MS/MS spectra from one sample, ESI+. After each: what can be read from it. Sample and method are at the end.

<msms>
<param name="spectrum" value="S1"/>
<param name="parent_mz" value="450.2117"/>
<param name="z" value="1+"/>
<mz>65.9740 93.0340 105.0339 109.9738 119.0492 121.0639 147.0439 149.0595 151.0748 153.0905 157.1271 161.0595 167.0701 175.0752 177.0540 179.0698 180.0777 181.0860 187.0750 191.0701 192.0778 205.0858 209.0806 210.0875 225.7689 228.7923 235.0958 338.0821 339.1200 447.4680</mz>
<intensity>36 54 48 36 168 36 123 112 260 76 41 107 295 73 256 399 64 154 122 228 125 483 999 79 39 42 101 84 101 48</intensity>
<assignment>"" "C6H5O+" "C7H5O+" "" "C8H7O+" "" "C9H7O2+" "C9H9O2+" "C9H11O2+" "C9H13O2+" "" "C10H9O2+" "C9H11O3+" "C11H11O2+" "C10H9O3+" "C10H11O3+" "" "C10H13O3+" "C12H11O2+" "C11H11O3+" "C11H12O3+•" "C12H13O3+" "C11H13O4+" "" "" "" "C13H15O4+" "" "" ""</assignment>
</msms>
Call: Ion formula C23H32NO8+; adduct and structure open. (p = 0.95). RT 4.0 min.

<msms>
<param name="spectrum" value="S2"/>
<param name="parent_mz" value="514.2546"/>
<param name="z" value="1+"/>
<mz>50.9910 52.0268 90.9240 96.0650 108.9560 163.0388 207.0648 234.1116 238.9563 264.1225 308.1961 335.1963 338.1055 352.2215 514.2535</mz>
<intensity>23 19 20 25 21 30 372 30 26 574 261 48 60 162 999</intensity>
<assignment>"" "" "" "" "" "C9H7O3+" "C11H11O4+" "C13H16NO3+" "" "C14H18NO4+" "C16H26N3O3+" "C18H27N2O4+" "" "" "C27H36N3O7+ precursor"</assignment>
</msms>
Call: C27H36N3O7+; most likely C27H35N3O7 as [M+H]+. No structure assigned. Likely class: Phenols. (p = 0.99). RT 4.1 min.
Possible structures for C27H35N3O7 [M+H]+ (probability): COc1cc(C=CC(=O)NCCCNCCCCNC(=O)C=Cc2ccc(O)c(O)c2)cc(OC)c1O (in silico): 12% | COc1cc(C=CC(=O)NCCCCNCCCNC(=O)C=Cc2ccc(O)c(O)c2)cc(OC)c1O (in silico): 8% | not listed: 80%

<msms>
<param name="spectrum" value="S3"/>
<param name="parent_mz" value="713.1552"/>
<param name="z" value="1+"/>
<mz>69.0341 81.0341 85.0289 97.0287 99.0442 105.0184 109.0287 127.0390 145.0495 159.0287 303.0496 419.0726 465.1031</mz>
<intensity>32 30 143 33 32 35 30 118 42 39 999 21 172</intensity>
<assignment>"" "" "C4H5O2+" "" "" "" "" "C6H7O3+" "C6H9O4+" "" "C15H11O7+" "" "C21H21O12+"</assignment>
</msms>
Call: C30H33O20+; most likely C30H32O20 as [M+H]+. No structure assigned. Likely class: Flavonoids. (p = 0.99). RT 4.3 min.
Possible structures for C30H32O20 [M+H]+ (probability): O=C(O)CC(=O)OCC1OC(Oc2c(-c3ccc(OC4OC(CO)C(O)C(O)C4O)c(O)c3)oc3cc(O)cc(O)c3c2=O)C(O)C(O)C1O: 13% | O=C(O)CC(=O)OCC1OC(OCC2OC(Oc3c(-c4ccc(O)c(O)c4)oc4cc(O)cc(O)c4c3=O)C(O)C(O)C2O)C(O)C(O)C1O (in silico): 11% | O=C(O)CC(=O)OCC1OC(Oc2c(-c3ccc(O)c(OC4OC(CO)C(O)C(O)C4O)c3)oc3cc(O)cc(O)c3c2=O)C(O)C(O)C1O (in silico): 3% | not listed: 73%

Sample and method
Species: Tradescantia pallida
Mass spectrometer: Orbitrap Fusion
Material: flower
Setting: botanical garden, adult live plants
Study: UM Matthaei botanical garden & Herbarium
